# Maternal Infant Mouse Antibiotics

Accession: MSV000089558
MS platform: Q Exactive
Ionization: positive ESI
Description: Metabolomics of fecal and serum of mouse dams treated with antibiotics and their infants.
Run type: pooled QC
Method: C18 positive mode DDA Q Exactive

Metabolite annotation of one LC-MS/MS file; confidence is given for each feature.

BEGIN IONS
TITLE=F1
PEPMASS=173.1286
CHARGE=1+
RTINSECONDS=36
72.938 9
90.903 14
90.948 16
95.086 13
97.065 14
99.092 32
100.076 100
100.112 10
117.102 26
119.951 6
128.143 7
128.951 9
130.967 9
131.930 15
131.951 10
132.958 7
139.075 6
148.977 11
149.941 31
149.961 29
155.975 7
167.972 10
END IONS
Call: Likely formula C8H16N2O2 ([M+H]+, ion C8H17N2O2+).
Annotated peaks: 95.086 = C7H11+ (CH6N2O2 lost) | 97.065 = C6H9O+ (C2H8N2O lost) | 99.092 = C5H11N2+ (C3H6O2 lost) | 100.076 = C5H10NO+ (C3H7NO lost) | 100.112 = C6H14N+ (C2H3NO2 lost) | 117.102 = C5H13N2O+ (C3H4O lost)
Structure candidates for C8H16N2O2 [M+H]+, most likely first: N-[2-(propanoylamino)ethyl]propanamide, CCC(=O)NCCNC(=O)CC: 0.13 | none of these: 0.87

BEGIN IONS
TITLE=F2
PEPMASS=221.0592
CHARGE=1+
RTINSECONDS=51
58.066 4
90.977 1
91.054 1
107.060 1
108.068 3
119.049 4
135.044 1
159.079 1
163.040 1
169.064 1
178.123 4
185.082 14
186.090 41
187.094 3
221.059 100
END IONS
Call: Likely formula C10H9ClN4 ([M+H]+, ion C10H10ClN4+).
Annotated peaks: 185.082 = C10H9N4+ (HCl lost) | 186.090 = C10H10N4+• | 221.059 = precursor
Structure candidates for C10H9ClN4 [M+H]+, most likely first: 4-N-(5-chloropyrimidin-2-yl)benzene-1,4-diamine, Nc1ccc(Nc2ncc(Cl)cn2)cc1: 0.27 | Nc1ccc(Nc2nccc(Cl)n2)cc1 (in silico): 0.12 | 4-N-(6-chloropyridazin-3-yl)benzene-1,4-diamine, Nc1ccc(Nc2ccc(Cl)nn2)cc1: 0.03 | none of these: 0.58

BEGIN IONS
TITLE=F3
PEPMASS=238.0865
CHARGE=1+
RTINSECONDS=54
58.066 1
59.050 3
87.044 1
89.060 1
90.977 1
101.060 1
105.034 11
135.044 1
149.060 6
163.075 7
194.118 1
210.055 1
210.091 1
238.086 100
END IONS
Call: The ion is C15H12NO2+.
Annotated peaks: 105.034 = C7H5O+ (C8H7NO lost) | 135.044 = C8H7O2+ (C7H5N lost) | 149.060 = C9H9O2+ (C6H3N lost) | 210.055 = C13H8NO2+ (C2H4 lost) | 210.091 = C14H12NO+ (CO lost) | 238.086 = precursor

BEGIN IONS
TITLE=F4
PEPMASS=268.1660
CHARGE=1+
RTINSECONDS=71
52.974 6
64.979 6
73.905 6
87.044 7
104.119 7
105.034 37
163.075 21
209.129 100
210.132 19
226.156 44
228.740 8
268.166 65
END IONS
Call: Likely formula C13H21N3O3 ([M+H]+, ion C13H22N3O3+).
Annotated peaks: 87.044 = C4H7O2+ (C9H15N3O lost) | 104.119 = C4H14N3+ (C9H8O3 lost) | 105.034 = C7H5O+ (C6H17N3O2 lost) | 163.075 = C10H11O2+ (C3H11N3O lost) | 209.129 = C11H17N2O2+ (C2H5NO lost) | 226.156 = C11H20N3O2+ (C2H2O lost) | 268.166 = precursor

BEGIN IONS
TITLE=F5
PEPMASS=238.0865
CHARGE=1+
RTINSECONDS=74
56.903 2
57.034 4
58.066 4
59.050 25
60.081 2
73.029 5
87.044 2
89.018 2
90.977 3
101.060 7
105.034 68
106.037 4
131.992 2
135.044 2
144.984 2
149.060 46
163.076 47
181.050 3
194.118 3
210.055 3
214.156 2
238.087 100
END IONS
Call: The ion is C15H12NO2+.
Annotated peaks: 57.034 = C3H5O+ (C12H7NO lost) | 73.029 = C3H5O2+ (C12H7N lost) | 105.034 = C7H5O+ (C8H7NO lost) | 149.060 = C9H9O2+ (C6H3N lost) | 210.055 = C13H8NO2+ (C2H4 lost) | 238.087 = precursor

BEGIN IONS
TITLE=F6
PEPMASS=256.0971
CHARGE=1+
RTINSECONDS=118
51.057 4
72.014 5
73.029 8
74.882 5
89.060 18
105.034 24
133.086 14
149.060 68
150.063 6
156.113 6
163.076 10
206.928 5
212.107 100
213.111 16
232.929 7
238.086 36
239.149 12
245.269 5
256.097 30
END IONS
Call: Likely formula C15H13NO3 ([M+H]+, ion C15H14NO3+).
Annotated peaks: 73.029 = C3H5O2+ (C12H9NO lost) | 105.034 = C7H5O+ (C8H9NO2 lost) | 149.060 = C9H9O2+ (C6H5NO lost) | 163.076 = C10H11O2+ (C5H3NO lost) | 212.107 = C14H14NO+ (CO2 lost) | 238.086 = C15H12NO2+ (H2O lost) | 256.097 = precursor

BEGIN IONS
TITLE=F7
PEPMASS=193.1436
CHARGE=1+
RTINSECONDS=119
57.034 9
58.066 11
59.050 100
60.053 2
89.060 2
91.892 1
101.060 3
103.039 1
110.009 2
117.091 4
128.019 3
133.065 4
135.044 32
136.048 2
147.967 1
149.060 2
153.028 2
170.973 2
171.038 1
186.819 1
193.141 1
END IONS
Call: Likely formula C9H20O4 ([M+H]+, ion C9H21O4+).
Annotated peaks: 57.034 = C3H5O+ (C6H16O3 lost) | 59.050 = C3H7O+ (C6H14O3 lost) | 193.141 = precursor
Structure candidates for C9H20O4 [M+H]+, most likely first: 2-[2-(2-hydroxypropoxy)propoxy]propan-1-ol, CC(O)COC(C)COC(C)CO: 0.34 | 3-[3-(3-hydroxypropoxy)propoxy]propan-1-ol, OCCCOCCCOCCCO: 0.28 | 1-[2-(2-hydroxypropoxy)propoxy]propan-2-ol, CC(O)COCC(C)OCC(C)O: 0.05 | none of these: 0.33

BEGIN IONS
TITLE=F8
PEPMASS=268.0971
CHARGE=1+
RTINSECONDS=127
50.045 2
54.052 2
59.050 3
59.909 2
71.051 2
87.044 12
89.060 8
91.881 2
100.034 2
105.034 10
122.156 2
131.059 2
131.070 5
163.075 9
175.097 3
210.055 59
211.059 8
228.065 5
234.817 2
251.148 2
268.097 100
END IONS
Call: The ion is C16H14NO3+.
Annotated peaks: 59.050 = C3H7O+ | 87.044 = C4H7O2+ (C12H7NO lost) | 105.034 = C7H5O+ (C9H9NO2 lost) | 163.075 = C10H11O2+ (C6H3NO lost) | 210.055 = C13H8NO2+ (C3H6O lost) | 228.065 = C13H10NO3+ (C3H4 lost) | 268.097 = precursor

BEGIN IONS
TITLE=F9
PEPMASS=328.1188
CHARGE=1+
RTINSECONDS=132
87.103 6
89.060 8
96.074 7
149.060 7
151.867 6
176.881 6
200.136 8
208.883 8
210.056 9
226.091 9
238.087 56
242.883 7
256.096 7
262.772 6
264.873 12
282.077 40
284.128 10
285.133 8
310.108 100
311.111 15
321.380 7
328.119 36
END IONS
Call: Likely formula C18H17NO5 ([M+H]+, ion C18H18NO5+).
Annotated peaks: 149.060 = C9H9O2+ (C9H9NO3 lost) | 210.056 = C13H8NO2+ (C5H10O3 lost) | 238.087 = C15H12NO2+ (C3H6O3 lost) | 256.096 = C15H14NO3+ (C3H4O2 lost) | 282.077 = C16H12NO4+ (C2H6O lost) | 284.128 = C17H18NO3+ (CO2 lost) | 310.108 = C18H16NO4+ (H2O lost) | 328.119 = precursor

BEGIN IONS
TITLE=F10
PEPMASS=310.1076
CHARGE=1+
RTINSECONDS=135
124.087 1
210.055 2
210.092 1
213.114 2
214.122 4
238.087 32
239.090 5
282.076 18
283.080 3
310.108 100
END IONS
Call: The ion is C18H16NO4+. Another ion of the same compound would help confirm this.
Annotated peaks: 210.055 = C13H8NO2+ (C5H8O2 lost) | 238.087 = C15H12NO2+ (C3H4O2 lost) | 282.076 = C16H12NO4+ (C2H4 lost) | 310.108 = precursor

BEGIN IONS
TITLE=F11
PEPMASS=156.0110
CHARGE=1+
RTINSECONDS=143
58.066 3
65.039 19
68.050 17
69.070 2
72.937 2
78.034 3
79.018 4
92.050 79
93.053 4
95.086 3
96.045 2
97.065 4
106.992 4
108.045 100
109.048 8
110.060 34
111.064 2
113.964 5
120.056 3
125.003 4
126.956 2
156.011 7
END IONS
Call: Best structure, with high confidence: Sulfanilic acid, Nc1ccc(S(=O)(=O)O)cc1 (C6H7NO3S, [M+H-H2O]+).
Annotated peaks: 65.039 = C5H5+ (CHNO2S lost) | 68.050 = C4H6N+ (C2O2S lost) | 92.050 = C6H6N+ (O2S lost) | 108.045 = C6H6NO+ (OS lost) | 113.964 = C3NO2S+ (C3H6 lost) | 156.011 = precursor
Structure candidates for C6H7NO3S [M+H-H2O]+, most likely first: Sulfanilic acid, Nc1ccc(S(=O)(=O)O)cc1: 0.97 | none of these: 0.03

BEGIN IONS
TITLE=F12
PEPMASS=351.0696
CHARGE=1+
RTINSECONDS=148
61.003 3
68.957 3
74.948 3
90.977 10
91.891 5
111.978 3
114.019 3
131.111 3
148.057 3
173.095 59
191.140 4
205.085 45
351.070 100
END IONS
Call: Not annotated.

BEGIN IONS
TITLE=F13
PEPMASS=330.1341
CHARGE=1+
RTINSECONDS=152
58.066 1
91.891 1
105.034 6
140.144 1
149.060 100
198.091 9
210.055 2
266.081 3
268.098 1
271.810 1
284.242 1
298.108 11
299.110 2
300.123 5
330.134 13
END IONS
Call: Ion formula probably C18H20NO5+.
Annotated peaks: 105.034 = C7H5O+ | 149.060 = C9H9O2+ (C9H11NO3 lost) | 198.091 = C13H12NO+ (C5H8O4 lost) | 298.108 = C17H16NO4+ (CH4O lost) | 300.123 = C17H18NO4+ (CH2O lost) | 330.134 = precursor

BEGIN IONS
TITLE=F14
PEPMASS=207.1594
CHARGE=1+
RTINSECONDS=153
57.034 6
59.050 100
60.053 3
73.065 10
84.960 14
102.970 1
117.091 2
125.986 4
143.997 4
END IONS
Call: Likely formula C10H22O4 ([M+H]+, ion C10H23O4+). Class: Organooxygen compounds.
Annotated peaks: 57.034 = C3H5O+ (C7H18O3 lost) | 59.050 = C3H7O+ (C7H16O3 lost) | 73.065 = C4H9O+ (C6H14O3 lost)

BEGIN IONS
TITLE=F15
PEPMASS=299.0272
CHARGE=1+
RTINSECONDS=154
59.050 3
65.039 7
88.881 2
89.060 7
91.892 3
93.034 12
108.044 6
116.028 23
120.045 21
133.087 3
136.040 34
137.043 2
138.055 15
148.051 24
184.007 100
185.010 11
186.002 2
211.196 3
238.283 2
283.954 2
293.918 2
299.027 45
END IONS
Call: Likely formula C10H10N4O3S2 ([M+H]+, ion C10H11N4O3S2+). Class: Benzene and substituted derivatives.
Annotated peaks: 65.039 = C5H5+ | 93.034 = C6H5O+ | 108.044 = C6H6NO+ (C4H5N3O2S2 lost) | 116.028 = C3H6N3S+ (C7H5NO3S lost) | 120.045 = C7H6NO+ (C3H5N3O2S2 lost) | 136.040 = C7H6NO2+ (C3H5N3OS2 lost) | 138.055 = C7H8NO2+ (C3H3N3OS2 lost) | 148.051 = C7H6N3O+ (C3H5NO2S2 lost) | 184.007 = C7H6NO3S+ (C3H5N3S lost) | 299.027 = precursor
Structure candidates for C10H10N4O3S2 [M+H]+, most likely first: Cc1nnc(NS(=O)(=O)c2ccc(NC=O)cc2)s1 (in silico): 0.22 | none of these: 0.78

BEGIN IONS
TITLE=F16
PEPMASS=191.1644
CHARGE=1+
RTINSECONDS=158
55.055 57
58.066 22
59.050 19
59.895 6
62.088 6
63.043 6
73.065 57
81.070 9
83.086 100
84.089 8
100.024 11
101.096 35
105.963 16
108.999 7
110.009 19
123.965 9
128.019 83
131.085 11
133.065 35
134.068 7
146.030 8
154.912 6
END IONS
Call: Likely formula C10H22O3 ([M+H]+, ion C10H23O3+).
Annotated peaks: 55.055 = C4H7+ (C6H16O3 lost) | 59.050 = C3H7O+ (C7H16O2 lost) | 63.043 = C2H7O2+ (C8H16O lost) | 73.065 = C4H9O+ (C6H14O2 lost) | 81.070 = C6H9+ (C4H14O3 lost) | 83.086 = C6H11+ (C4H12O3 lost) | 101.096 = C6H13O+ (C4H10O2 lost)

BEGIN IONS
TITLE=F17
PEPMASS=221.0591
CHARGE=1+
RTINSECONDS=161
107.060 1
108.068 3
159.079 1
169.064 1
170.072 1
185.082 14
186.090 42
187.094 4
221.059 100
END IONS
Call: Likely formula C10H9ClN4 ([M+H]+, ion C10H10ClN4+).
Annotated peaks: 185.082 = C10H9N4+ (HCl lost) | 186.090 = C10H10N4+• | 221.059 = precursor
Structure candidates for C10H9ClN4 [M+H]+, most likely first: 4-N-(6-chloropyridazin-3-yl)benzene-1,4-diamine, Nc1ccc(Nc2ccc(Cl)nn2)cc1: 0.29 | 4-N-(5-chloropyrimidin-2-yl)benzene-1,4-diamine, Nc1ccc(Nc2ncc(Cl)cn2)cc1: 0.04 | Nc1ccc(Nc2nccc(Cl)n2)cc1 (in silico): 0.03 | none of these: 0.64

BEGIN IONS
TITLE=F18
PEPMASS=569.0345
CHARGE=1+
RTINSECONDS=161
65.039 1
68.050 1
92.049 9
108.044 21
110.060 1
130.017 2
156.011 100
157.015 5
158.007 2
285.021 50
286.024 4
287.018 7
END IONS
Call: The ion is C20H19Cl2N8O4S2+.
Annotated peaks: 92.049 = C6H6N+ | 108.044 = C6H6NO+

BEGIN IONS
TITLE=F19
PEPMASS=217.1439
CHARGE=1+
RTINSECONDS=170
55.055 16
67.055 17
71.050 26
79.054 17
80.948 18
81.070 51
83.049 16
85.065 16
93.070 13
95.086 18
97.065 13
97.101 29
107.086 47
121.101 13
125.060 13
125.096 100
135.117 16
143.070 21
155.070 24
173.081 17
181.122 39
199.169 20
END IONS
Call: Likely formula C11H20O4 ([M+H]+, ion C11H21O4+).
Annotated peaks: 55.055 = C4H7+ (C7H14O4 lost) | 67.055 = C5H7+ (C6H14O4 lost) | 71.050 = C4H7O+ (C7H14O3 lost) | 79.054 = C6H7+ (C5H14O4 lost) | 81.070 = C6H9+ (C5H12O4 lost) | 83.049 = C5H7O+ (C6H14O3 lost) | 85.065 = C5H9O+ (C6H12O3 lost) | 93.070 = C7H9+ (C4H12O4 lost) | 95.086 = C7H11+ (C4H10O4 lost) | 97.065 = C6H9O+ (C5H12O3 lost) | 97.101 = C7H13+ (C4H8O4 lost) | 107.086 = C8H11+ (C3H10O4 lost) | 121.101 = C9H13+ (C2H8O4 lost) | 125.096 = C8H13O+ (C3H8O3 lost) | 135.117 = C10H15+ (CH6O4 lost) | 143.070 = C7H11O3+ (C4H10O lost) | 155.070 = C8H11O3+ (C3H10O lost) | 173.081 = C8H13O4+ (C3H8 lost) | 181.122 = C11H17O2+ (2 H2O lost)
Structure candidates for C11H20O4 [M+H]+, most likely first: CCC(O)CC1CCC(C(C)C(=O)O)O1: 0.21 | CC(O)C(C)C1CCC(C(C)C(=O)O)O1 (in silico): 0.09 | 4,6-dihydroxy-3,5,7,8-tetramethyloxocan-2-one, CC1OC(=O)C(C)C(O)C(C)C(O)C1C: 0.05 | 4-hydroxy-7-[(2R)-2-hydroxybutyl]-3-methyloxepan-2-one, CCC(O)CC1CCC(O)C(C)C(=O)O1: 0.03 | none of these: 0.62

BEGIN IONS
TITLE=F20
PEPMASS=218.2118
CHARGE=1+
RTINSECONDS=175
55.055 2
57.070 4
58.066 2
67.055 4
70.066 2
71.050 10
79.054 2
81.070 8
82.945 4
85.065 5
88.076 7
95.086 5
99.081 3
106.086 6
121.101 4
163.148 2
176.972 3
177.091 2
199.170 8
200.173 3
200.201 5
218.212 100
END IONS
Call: The ion is C12H28NO2+.
Annotated peaks: 55.055 = C4H7+ (C8H21NO2 lost) | 57.070 = C4H9+ (C8H19NO2 lost) | 67.055 = C5H7+ (C7H21NO2 lost) | 71.050 = C4H7O+ (C8H21NO lost) | 79.054 = C6H7+ (C6H21NO2 lost) | 81.070 = C6H9+ (C6H19NO2 lost) | 85.065 = C5H9O+ (C7H19NO lost) | 95.086 = C7H11+ (C5H17NO2 lost) | 99.081 = C6H11O+ (C6H17NO lost) | 200.201 = C12H26NO+ (H2O lost) | 218.212 = precursor

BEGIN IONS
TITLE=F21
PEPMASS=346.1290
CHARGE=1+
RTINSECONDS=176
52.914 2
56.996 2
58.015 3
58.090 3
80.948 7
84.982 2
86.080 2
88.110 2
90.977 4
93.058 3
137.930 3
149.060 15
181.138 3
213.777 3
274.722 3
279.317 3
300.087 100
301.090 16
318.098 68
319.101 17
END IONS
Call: Likely formula C18H19NO6 ([M+H]+, ion C18H20NO6+).
Annotated peaks: 149.060 = C9H9O2+ (C9H11NO4 lost) | 300.087 = C16H14NO5+ (C2H6O lost) | 318.098 = C16H16NO6+ (C2H4 lost)

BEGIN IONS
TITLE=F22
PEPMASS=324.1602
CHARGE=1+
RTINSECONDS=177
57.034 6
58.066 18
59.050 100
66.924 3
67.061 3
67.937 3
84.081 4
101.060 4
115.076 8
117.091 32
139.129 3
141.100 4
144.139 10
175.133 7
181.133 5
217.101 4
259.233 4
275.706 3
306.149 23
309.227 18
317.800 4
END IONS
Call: C20H22NO3+ fits the precursor and fragments; [M+H]+ of C20H21NO3. Structure not assigned.
Annotated peaks: 57.034 = C3H5O+ | 58.066 = C3H8N+ | 59.050 = C3H7O+ | 115.076 = C6H11O2+ | 117.091 = C6H13O2+ | 306.149 = C20H20NO2+ (H2O lost)

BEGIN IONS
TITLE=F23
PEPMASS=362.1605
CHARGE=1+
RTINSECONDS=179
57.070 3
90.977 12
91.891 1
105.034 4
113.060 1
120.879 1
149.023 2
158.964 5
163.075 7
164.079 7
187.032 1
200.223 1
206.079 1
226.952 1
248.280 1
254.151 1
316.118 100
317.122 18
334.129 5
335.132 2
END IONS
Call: Likely formula C19H23NO6 ([M+H]+, ion C19H24NO6+).
Annotated peaks: 105.034 = C7H5O+ | 163.075 = C10H11O2+ (C9H13NO4 lost) | 316.118 = C17H18NO5+ (C2H6O lost) | 334.129 = C17H20NO6+ (C2H4 lost)

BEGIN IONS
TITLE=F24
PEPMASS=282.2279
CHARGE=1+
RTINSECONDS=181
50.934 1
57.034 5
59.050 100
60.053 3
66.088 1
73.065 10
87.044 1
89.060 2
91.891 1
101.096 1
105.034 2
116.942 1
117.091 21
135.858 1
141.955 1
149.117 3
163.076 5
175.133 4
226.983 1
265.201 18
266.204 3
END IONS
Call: Likely formula C13H28O5 ([M+NH4]+, ion C13H32NO5+). Class: Organooxygen compounds.
Annotated peaks: 57.034 = C3H5O+ | 59.050 = C3H7O+ | 73.065 = C4H9O+ | 117.091 = C6H13O2+ (C7H19NO3 lost) | 265.201 = C13H29O5+ (NH3 lost)
Structure candidates for C13H28O5 [M+NH4]+, most likely first: 3-[3-[3-(3-methoxypropoxy)propoxy]propoxy]propan-1-ol, COCCCOCCCOCCCOCCCO: 0.10 | COCC(C)OCC(C)OCC(C)OCC(C)O: 0.06 | none of these: 0.84

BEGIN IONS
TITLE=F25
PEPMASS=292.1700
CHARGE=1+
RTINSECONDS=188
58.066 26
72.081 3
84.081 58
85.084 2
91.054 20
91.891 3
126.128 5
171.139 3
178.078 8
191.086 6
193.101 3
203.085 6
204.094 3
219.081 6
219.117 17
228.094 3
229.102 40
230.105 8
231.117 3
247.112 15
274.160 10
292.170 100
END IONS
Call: Likely formula C20H21NO ([M+H]+, ion C20H22NO+).
Annotated peaks: 58.066 = C3H8N+ | 72.081 = C4H10N+ | 84.081 = C5H10N+ | 91.054 = C7H7+ | 126.128 = C8H16N+ (C12H6O lost) | 178.078 = C14H10+• | 191.086 = C15H11+ (C5H11NO lost) | 193.101 = C15H13+ (C5H9NO lost) | 203.085 = C16H11+ (C4H11NO lost) | 219.081 = C16H11O+ (C4H11N lost) | 219.117 = C17H15+ (C3H7NO lost) | 229.102 = C18H13+ (C2H9NO lost) | 231.117 = C18H15+ (C2H7NO lost) | 247.112 = C18H15O+ (C2H7N lost) | 274.160 = C20H20N+ (H2O lost) | 292.170 = precursor
Structure candidates for C20H21NO [M+H]+, most likely first: CN(C)CCC=C1c2ccccc2C2OC2c2ccccc21: 0.24 | CN(C)CCC=C1c2ccccc2CC(=O)c2ccccc21 (in silico): 0.14 | none of these: 0.62
